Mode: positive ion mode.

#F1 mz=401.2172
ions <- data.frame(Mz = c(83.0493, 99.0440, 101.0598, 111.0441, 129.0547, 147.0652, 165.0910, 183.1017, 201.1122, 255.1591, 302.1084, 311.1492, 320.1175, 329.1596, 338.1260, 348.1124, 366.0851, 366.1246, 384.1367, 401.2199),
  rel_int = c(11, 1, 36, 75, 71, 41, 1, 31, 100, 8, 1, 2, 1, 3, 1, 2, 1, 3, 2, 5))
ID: The ion is C20H33O8+. Estimated probability 1.00. Retention 2.3 min.
Peak formulas, by exact mass: 83.0493 C5H7O+; 101.0598 C5H9O2+; 111.0441 C6H7O2+; 129.0547 C6H9O3+; 147.0652 C6H11O4+; 183.1017 C10H15O3+; 201.1122 C10H17O4+; 255.1591 C14H23O4+; 401.2199 C20H33O8+ precursor

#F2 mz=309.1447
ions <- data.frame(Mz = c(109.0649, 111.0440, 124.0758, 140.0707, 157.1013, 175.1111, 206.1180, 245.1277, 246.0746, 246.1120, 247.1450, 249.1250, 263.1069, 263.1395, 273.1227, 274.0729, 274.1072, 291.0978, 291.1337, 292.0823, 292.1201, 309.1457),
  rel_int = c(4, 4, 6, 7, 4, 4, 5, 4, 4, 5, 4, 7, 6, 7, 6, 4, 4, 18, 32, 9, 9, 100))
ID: The ion is C15H21N2O5+. Estimated probability 0.99. Retention 2.3 min.
Peak formulas, by exact mass: 109.0649 C7H9O+; 111.0440 C6H7O2+; 124.0758 C7H10NO+; 140.0707 C7H10NO2+; 157.1013 C12H13+; 175.1111 C12H15O+; 206.1180 C12H16NO2+; 245.1277 C14H17N2O2+ (loss of CH2O2 + H2O); 246.1120 C14H16NO3+ (loss of CH5NO2); 247.1450 C14H19N2O2+ (loss of CH2O3); 263.1395 C14H19N2O3+ (loss of CH2O2); 273.1227 C15H17N2O3+ (loss of 2 H2O); 274.1072 C15H16NO4+ (loss of H2O + NH3); 291.1337 C15H19N2O4+ (loss of H2O); 309.1457 C15H21N2O5+ precursor

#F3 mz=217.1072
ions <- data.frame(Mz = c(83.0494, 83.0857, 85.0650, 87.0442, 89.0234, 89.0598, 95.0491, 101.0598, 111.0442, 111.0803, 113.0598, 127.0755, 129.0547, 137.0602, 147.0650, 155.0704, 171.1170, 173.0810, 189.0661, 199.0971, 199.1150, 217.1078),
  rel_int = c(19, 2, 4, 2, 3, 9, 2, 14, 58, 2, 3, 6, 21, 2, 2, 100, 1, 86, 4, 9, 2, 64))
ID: The ion is C10H17O5+. Estimated probability 0.99. Retention 2.3 min.
Peak formulas, by exact mass: 83.0494 C5H7O+; 89.0598 C4H9O2+; 101.0598 C5H9O2+; 111.0442 C6H7O2+; 127.0755 C7H11O2+ (loss of C3H6O3); 129.0547 C6H9O3+ (loss of C4H8O2); 155.0704 C8H11O3+ (loss of C2H6O2); 173.0810 C8H13O4+ (loss of C2H4O); 199.0971 C10H15O4+ (loss of H2O); 217.1078 C10H17O5+ precursor

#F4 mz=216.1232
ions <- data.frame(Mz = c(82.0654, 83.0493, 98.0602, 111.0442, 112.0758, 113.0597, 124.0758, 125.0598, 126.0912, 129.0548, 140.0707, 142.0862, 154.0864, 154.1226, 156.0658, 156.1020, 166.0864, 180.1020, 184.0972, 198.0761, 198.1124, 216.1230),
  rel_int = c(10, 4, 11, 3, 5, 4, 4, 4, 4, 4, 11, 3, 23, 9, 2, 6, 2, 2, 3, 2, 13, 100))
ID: Ion C10H18NO4+, likely [M+H]+ of C10H17NO4; structure open. Estimated probability 0.86. Retention 2.3 min.
Peak formulas, by exact mass: 82.0654 C5H8N+; 83.0493 C5H7O+; 98.0602 C5H8NO+; 111.0442 C6H7O2+; 112.0758 C6H10NO+; 113.0597 C6H9O2+; 124.0758 C7H10NO+ (loss of C3H8O3); 125.0598 C7H9O2+ (loss of C3H9NO2); 126.0912 C7H12NO+ (loss of C3H6O3); 129.0548 C6H9O3+ (loss of C4H9NO); 140.0707 C7H10NO2+ (loss of C3H8O2); 142.0862 C7H12NO2+ (loss of C3H6O2); 154.0864 C8H12NO2+ (loss of C2H6O2); 154.1226 C9H16NO+ (loss of CH2O3); 156.0658 C7H10NO3+ (loss of C3H8O); 156.1020 C8H14NO2+ (loss of C2H4O2); 166.0864 C9H12NO2+ (loss of CH6O2); 180.1020 C10H14NO2+ (loss of 2 H2O); 184.0972 C9H14NO3+ (loss of CH4O); 198.1124 C10H16NO3+ (loss of H2O); 216.1230 C10H18NO4+ precursor

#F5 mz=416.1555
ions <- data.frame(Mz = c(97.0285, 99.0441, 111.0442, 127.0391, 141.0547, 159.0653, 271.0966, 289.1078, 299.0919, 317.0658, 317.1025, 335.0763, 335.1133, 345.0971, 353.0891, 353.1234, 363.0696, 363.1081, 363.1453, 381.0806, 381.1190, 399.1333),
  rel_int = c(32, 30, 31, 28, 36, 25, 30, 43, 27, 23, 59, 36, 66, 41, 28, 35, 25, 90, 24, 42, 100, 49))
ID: Ion C18H26NO10+, likely [M+NH4]+ of C18H22O10; structure open. Estimated probability 0.96. Retention 2.3 min.
Peak formulas, by exact mass: 97.0285 C5H5O2+; 99.0441 C5H7O2+; 111.0442 C6H7O2+; 127.0391 C6H7O3+; 141.0547 C7H9O3+; 159.0653 C7H11O4+; 271.0966 C16H15O4+; 289.1078 C16H17O5+; 299.0919 C17H15O5+; 317.0658 C16H13O7+ (loss of C2H13NO3); 317.1025 C17H17O6+ (loss of CH9NO4); 335.0763 C16H15O8+ (loss of C2H11NO2); 335.1133 C17H19O7+ (loss of CH7NO3); 345.0971 C18H17O7+ (loss of H9NO3); 353.1234 C17H21O8+ (loss of CH5NO2); 363.1081 C18H19O8+ (loss of 2 H2O + NH3); 381.1190 C18H21O9+ (loss of H2O + NH3)

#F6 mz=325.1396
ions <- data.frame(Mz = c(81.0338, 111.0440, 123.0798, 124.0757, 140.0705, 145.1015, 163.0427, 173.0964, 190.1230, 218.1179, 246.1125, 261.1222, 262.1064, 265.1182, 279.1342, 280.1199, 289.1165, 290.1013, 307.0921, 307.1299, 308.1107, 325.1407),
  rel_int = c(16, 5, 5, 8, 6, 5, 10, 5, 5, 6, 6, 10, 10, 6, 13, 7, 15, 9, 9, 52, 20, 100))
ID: The ion is C15H21N2O6+. Estimated probability 0.99. Retention 2.3 min.
Peak formulas, by exact mass: 81.0338 C5H5O+; 111.0440 C6H7O2+; 123.0798 C8H11O+; 124.0757 C7H10NO+; 140.0705 C7H10NO2+; 145.1015 C11H13+; 173.0964 C12H13O+; 190.1230 C12H16NO+; 218.1179 C13H16NO2+; 246.1125 C14H16NO3+ (loss of CH5NO3); 265.1182 C13H17N2O4+ (loss of C2H4O2); 279.1342 C14H19N2O4+ (loss of CH2O2); 307.1299 C15H19N2O5+ (loss of H2O); 325.1407 C15H21N2O6+ precursor

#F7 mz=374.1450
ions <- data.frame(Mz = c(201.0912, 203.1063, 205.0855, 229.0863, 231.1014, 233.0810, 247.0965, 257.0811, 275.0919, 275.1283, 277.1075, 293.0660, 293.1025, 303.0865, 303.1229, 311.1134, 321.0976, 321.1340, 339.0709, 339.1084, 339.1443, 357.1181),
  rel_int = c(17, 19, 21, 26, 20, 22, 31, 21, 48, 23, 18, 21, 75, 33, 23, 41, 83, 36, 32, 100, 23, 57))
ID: Ion C16H24NO9+, likely [M+NH4]+ of C16H20O9; structure open. Estimated probability 0.99. Retention 2.3 min.
Peak formulas, by exact mass: 201.0912 C13H13O2+; 203.1063 C13H15O2+; 205.0855 C12H13O3+; 229.0863 C14H13O3+; 231.1014 C14H15O3+; 233.0810 C13H13O4+; 247.0965 C14H15O4+; 257.0811 C15H13O4+; 275.0919 C15H15O5+ (loss of CH9NO4); 277.1075 C15H17O5+ (loss of CH7NO4); 293.0660 C14H13O7+ (loss of C2H11NO2); 293.1025 C15H17O6+ (loss of CH7NO3); 303.0865 C16H15O6+ (loss of H9NO3); 311.1134 C15H19O7+ (loss of CH5NO2); 321.0976 C16H17O7+ (loss of 2 H2O + NH3); 339.1084 C16H19O8+ (loss of H2O + NH3); 357.1181 C16H21O9+ (loss of NH3)

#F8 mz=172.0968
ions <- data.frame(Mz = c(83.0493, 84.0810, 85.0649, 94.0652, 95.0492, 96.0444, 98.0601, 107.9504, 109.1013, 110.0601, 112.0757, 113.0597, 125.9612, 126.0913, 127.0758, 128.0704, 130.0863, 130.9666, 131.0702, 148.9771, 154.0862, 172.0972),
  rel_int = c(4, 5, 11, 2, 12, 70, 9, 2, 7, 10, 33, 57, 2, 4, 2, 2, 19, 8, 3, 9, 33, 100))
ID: The ion is C8H14NO3+. Estimated probability 0.99. Retention 2.3 min.
Peak formulas, by exact mass: 83.0493 C5H7O+ (loss of C3H7NO2); 84.0810 C5H10N+ (loss of C3H4O3); 85.0649 C5H9O+ (loss of C3H5NO2); 95.0492 C6H7O+ (loss of C2H7NO2); 96.0444 C5H6NO+ (loss of C3H8O2); 98.0601 C5H8NO+ (loss of C3H6O2); 110.0601 C6H8NO+ (loss of C2H6O2); 112.0757 C6H10NO+ (loss of C2H4O2); 113.0597 C6H9O2+ (loss of C2H5NO); 126.0913 C7H12NO+ (loss of CH2O2); 130.0863 C6H12NO2+ (loss of C2H2O); 131.0702 C6H11O3+ (loss of C2H3N); 154.0862 C8H12NO2+ (loss of H2O); 172.0972 C8H14NO3+ precursor

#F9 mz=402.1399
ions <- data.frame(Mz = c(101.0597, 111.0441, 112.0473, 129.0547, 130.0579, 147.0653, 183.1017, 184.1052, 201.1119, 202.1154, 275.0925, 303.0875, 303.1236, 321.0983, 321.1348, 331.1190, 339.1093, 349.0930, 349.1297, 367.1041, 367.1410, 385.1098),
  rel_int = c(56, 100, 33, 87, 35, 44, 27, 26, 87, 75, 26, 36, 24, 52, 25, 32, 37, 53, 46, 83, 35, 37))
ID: Ion C17H24NO10+, likely [M+NH4]+ of C17H20O10; structure open. Estimated probability 0.90. Retention 2.3 min.
Peak formulas, by exact mass: 101.0597 C5H9O2+; 111.0441 C6H7O2+; 129.0547 C6H9O3+; 147.0653 C6H11O4+; 183.1017 C10H15O3+; 201.1119 C10H17O4+; 275.0925 C15H15O5+; 303.0875 C16H15O6+ (loss of CH9NO4); 349.0930 C17H17O8+ (loss of 2 H2O + NH3)

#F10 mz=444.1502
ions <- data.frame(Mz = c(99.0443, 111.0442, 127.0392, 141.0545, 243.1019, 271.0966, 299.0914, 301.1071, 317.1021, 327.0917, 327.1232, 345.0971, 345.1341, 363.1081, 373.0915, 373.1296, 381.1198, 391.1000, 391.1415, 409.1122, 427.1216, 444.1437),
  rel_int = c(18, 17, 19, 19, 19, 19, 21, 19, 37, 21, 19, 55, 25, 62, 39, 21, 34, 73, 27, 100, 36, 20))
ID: Ion C19H26NO11+, likely [M+NH4]+ of C19H22O11; structure open. Estimated probability 0.97. Retention 2.3 min.
Peak formulas, by exact mass: 99.0443 C5H7O2+; 111.0442 C6H7O2+; 127.0392 C6H7O3+; 141.0545 C7H9O3+; 243.1019 C15H15O3+; 271.0966 C16H15O4+; 299.0914 C17H15O5+; 301.1071 C17H17O5+; 317.1021 C17H17O6+; 327.0917 C11H19O11+; 345.0971 C18H17O7+ (loss of CH9NO4); 363.1081 C18H19O8+ (loss of CH7NO3); 373.0915 C19H17O8+ (loss of H9NO3); 409.1122 C19H21O10+ (loss of H2O + NH3)

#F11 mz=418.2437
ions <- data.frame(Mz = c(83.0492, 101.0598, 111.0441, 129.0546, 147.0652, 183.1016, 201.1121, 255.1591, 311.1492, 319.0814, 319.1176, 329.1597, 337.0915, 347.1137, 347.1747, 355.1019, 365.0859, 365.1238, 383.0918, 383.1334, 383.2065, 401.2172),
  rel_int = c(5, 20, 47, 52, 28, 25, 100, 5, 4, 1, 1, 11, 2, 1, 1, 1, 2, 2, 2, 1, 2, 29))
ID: Formula C20H32O8, ion [M+NH4]+. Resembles (AA-BD)2 cylic (O=C1CCCCC(=O)OCCCCOC(=O)CCCCC(=O)OCCCCO1) but not peak for peak; possibly an isomer. Retention 2.3 min.
Peak formulas, by exact mass: 83.0492 C5H7O+; 101.0598 C5H9O2+; 111.0441 C6H7O2+; 129.0546 C6H9O3+; 147.0652 C6H11O4+; 183.1016 C10H15O3+; 201.1121 C10H17O4+; 255.1591 C14H23O4+; 401.2172 C20H33O8+ (loss of NH3)

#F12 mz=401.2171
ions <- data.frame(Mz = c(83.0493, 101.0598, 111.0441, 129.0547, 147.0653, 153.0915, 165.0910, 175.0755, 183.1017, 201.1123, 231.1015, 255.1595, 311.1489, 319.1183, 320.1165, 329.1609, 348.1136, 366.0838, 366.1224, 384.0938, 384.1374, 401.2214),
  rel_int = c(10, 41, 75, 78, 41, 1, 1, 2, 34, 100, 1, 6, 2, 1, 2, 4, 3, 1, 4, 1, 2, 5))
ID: The ion is C20H33O8+. Estimated probability 1.00. Retention 2.4 min.
Peak formulas, by exact mass: 83.0493 C5H7O+; 101.0598 C5H9O2+; 111.0441 C6H7O2+; 129.0547 C6H9O3+; 147.0653 C6H11O4+; 183.1017 C10H15O3+; 201.1123 C10H17O4+; 255.1595 C14H23O4+; 401.2214 C20H33O8+ precursor

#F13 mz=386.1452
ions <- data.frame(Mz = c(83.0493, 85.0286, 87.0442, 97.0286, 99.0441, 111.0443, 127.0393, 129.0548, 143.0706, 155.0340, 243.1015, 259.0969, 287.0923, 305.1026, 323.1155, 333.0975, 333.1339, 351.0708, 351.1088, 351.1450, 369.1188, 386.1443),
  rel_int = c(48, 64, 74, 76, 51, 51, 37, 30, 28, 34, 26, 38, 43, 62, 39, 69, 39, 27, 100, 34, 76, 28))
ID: The ion is C17H24NO9+. Estimated probability 1.00. Retention 2.4 min.
Peak formulas, by exact mass: 83.0493 C5H7O+; 85.0286 C4H5O2+; 87.0442 C4H7O2+; 97.0286 C5H5O2+; 99.0441 C5H7O2+; 111.0443 C6H7O2+; 127.0393 C6H7O3+; 129.0548 C6H9O3+; 143.0706 C7H11O3+; 155.0340 C7H7O4+; 243.1015 C15H15O3+; 259.0969 C15H15O4+; 287.0923 C16H15O5+ (loss of CH9NO4); 305.1026 C16H17O6+ (loss of CH7NO3); 333.0975 C17H17O7+ (loss of 2 H2O + NH3); 351.1088 C17H19O8+ (loss of H2O + NH3); 369.1188 C17H21O9+ (loss of NH3); 386.1443 C17H24NO9+ precursor

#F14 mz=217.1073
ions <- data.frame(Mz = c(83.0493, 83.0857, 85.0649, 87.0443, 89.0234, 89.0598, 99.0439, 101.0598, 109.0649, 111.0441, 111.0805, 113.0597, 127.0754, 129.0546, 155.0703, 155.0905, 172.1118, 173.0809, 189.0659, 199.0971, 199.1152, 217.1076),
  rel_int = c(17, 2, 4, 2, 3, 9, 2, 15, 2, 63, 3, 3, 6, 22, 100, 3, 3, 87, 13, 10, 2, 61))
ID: The ion is C10H17O5+. Estimated probability 0.99. Retention 2.4 min.
Peak formulas, by exact mass: 83.0493 C5H7O+; 89.0598 C4H9O2+; 101.0598 C5H9O2+; 111.0441 C6H7O2+; 127.0754 C7H11O2+ (loss of C3H6O3); 129.0546 C6H9O3+ (loss of C4H8O2); 155.0703 C8H11O3+ (loss of C2H6O2); 173.0809 C8H13O4+ (loss of C2H4O); 199.0971 C10H15O4+ (loss of H2O); 217.1076 C10H17O5+ precursor

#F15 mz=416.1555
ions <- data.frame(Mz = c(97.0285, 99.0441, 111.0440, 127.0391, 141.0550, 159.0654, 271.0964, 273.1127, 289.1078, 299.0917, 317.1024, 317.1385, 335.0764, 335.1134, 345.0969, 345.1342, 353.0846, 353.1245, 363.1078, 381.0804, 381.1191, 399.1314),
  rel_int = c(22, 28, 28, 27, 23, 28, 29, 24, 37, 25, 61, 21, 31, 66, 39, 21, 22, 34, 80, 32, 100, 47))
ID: Ion C18H26NO10+, likely [M+NH4]+ of C18H22O10; structure open. Estimated probability 0.96. Retention 2.4 min.
Peak formulas, by exact mass: 97.0285 C5H5O2+; 99.0441 C5H7O2+; 111.0440 C6H7O2+; 127.0391 C6H7O3+; 141.0550 C7H9O3+; 159.0654 C7H11O4+; 271.0964 C16H15O4+; 273.1127 C16H17O4+; 289.1078 C16H17O5+; 299.0917 C17H15O5+; 317.1024 C17H17O6+ (loss of CH9NO4); 335.0764 C16H15O8+ (loss of C2H11NO2); 335.1134 C17H19O7+ (loss of CH7NO3); 345.0969 C18H17O7+ (loss of H9NO3); 353.1245 C17H21O8+ (loss of CH5NO2); 363.1078 C18H19O8+ (loss of 2 H2O + NH3); 381.1191 C18H21O9+ (loss of H2O + NH3)

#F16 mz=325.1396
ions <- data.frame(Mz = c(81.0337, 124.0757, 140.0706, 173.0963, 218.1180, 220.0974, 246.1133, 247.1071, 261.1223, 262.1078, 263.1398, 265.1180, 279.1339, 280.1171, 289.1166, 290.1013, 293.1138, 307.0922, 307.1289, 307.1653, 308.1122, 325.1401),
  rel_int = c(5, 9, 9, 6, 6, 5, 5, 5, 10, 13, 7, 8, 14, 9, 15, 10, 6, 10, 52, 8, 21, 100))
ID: The ion is C15H21N2O6+. Estimated probability 0.99. Retention 2.4 min.
Peak formulas, by exact mass: 81.0337 C5H5O+; 124.0757 C7H10NO+; 140.0706 C7H10NO2+; 173.0963 C12H13O+; 218.1180 C13H16NO2+; 220.0974 C12H14NO3+; 246.1133 C14H16NO3+ (loss of CH5NO3); 247.1071 C13H15N2O3+ (loss of C2H6O3); 262.1078 C14H16NO4+ (loss of CH5NO2); 263.1398 C14H19N2O3+ (loss of CH2O3); 265.1180 C13H17N2O4+ (loss of C2H4O2); 279.1339 C14H19N2O4+ (loss of CH2O2); 293.1138 C14H17N2O5+ (loss of CH4O); 307.1289 C15H19N2O5+ (loss of H2O); 308.1122 C15H18NO6+ (loss of NH3); 325.1401 C15H21N2O6+ precursor

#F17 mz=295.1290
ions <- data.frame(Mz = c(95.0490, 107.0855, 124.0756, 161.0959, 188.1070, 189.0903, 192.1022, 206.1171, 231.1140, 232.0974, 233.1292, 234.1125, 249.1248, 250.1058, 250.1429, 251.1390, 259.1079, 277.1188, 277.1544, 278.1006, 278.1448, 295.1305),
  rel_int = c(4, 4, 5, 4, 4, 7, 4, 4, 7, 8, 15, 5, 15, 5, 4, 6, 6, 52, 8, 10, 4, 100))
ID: The ion is C14H19N2O5+. Estimated probability 1.00. Retention 2.4 min.
Peak formulas, by exact mass: 95.0490 C6H7O+; 107.0855 C8H11+; 124.0756 C7H10NO+; 161.0959 C11H13O+; 188.1070 C12H14NO+; 189.0903 C12H13O2+; 192.1022 C11H14NO2+; 206.1171 C12H16NO2+ (loss of C2H3NO3); 231.1140 C13H15N2O2+ (loss of CH2O2 + H2O); 232.0974 C13H14NO3+ (loss of CH5NO2); 233.1292 C13H17N2O2+ (loss of CH2O3); 234.1125 C13H16NO3+ (loss of CH3NO2); 251.1390 C13H19N2O3+ (loss of CO2); 259.1079 C14H15N2O3+ (loss of 2 H2O); 277.1188 C14H17N2O4+ (loss of H2O); 295.1305 C14H19N2O5+ precursor

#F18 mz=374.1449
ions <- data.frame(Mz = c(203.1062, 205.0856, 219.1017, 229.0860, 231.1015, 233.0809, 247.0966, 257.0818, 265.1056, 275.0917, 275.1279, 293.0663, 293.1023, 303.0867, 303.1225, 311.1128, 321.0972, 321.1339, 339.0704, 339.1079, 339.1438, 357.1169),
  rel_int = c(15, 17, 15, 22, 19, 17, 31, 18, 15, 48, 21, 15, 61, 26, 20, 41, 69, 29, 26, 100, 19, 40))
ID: Ion C16H24NO9+, likely [M+NH4]+ of C16H20O9; structure open. Estimated probability 0.99. Retention 2.4 min.
Peak formulas, by exact mass: 203.1062 C13H15O2+; 205.0856 C12H13O3+; 219.1017 C13H15O3+; 229.0860 C14H13O3+; 231.1015 C14H15O3+; 233.0809 C13H13O4+; 247.0966 C14H15O4+; 257.0818 C15H13O4+; 275.0917 C15H15O5+ (loss of CH9NO4); 293.0663 C14H13O7+ (loss of C2H11NO2); 293.1023 C15H17O6+ (loss of CH7NO3); 303.0867 C16H15O6+ (loss of H9NO3); 311.1128 C15H19O7+ (loss of CH5NO2); 321.0972 C16H17O7+ (loss of 2 H2O + NH3); 339.1079 C16H19O8+ (loss of H2O + NH3)

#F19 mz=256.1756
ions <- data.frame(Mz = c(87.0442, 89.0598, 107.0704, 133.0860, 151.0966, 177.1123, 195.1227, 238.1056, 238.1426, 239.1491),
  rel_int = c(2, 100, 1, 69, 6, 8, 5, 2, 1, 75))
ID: Best structure, with high confidence: pentaethylene glycol, OCCOCCOCCOCCOCCO (C10H22O6, [M+NH4]+). Class: Organooxygen compounds. Estimated probability 0.91. Retention 2.4 min.
Ranked candidates for C10H22O6 [M+NH4]+: pentaethylene glycol, OCCOCCOCCOCCOCCO, p=91%; not listed, p=9%
Peak formulas, by exact mass: 89.0598 C4H9O2+; 133.0860 C6H13O3+; 151.0966 C6H15O4+; 177.1123 C8H17O4+ (loss of C2H9NO2); 195.1227 C8H19O5+ (loss of C2H7NO); 239.1491 C10H23O6+ (loss of NH3)

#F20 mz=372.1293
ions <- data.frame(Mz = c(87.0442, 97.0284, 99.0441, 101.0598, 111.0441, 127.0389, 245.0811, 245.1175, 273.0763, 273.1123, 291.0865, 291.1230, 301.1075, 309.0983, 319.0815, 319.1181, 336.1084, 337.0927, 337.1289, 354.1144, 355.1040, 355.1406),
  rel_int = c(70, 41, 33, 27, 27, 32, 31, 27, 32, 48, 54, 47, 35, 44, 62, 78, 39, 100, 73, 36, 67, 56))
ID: The ion is C16H22NO9+. Estimated probability 1.00. Retention 2.4 min.
Peak formulas, by exact mass: 87.0442 C4H7O2+; 97.0284 C5H5O2+; 99.0441 C5H7O2+; 101.0598 C5H9O2+; 111.0441 C6H7O2+; 127.0389 C6H7O3+; 245.0811 C14H13O4+; 245.1175 C15H17O3+; 273.0763 C15H13O5+ (loss of CH9NO4); 291.0865 C15H15O6+ (loss of CH7NO3); 319.0815 C16H15O7+ (loss of 2 H2O + NH3); 336.1084 C16H18NO7+ (loss of 2 H2O); 337.0927 C16H17O8+ (loss of H2O + NH3)

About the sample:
Source given for the study: environmental samples
Mass spectrometer: Q Exactive
Study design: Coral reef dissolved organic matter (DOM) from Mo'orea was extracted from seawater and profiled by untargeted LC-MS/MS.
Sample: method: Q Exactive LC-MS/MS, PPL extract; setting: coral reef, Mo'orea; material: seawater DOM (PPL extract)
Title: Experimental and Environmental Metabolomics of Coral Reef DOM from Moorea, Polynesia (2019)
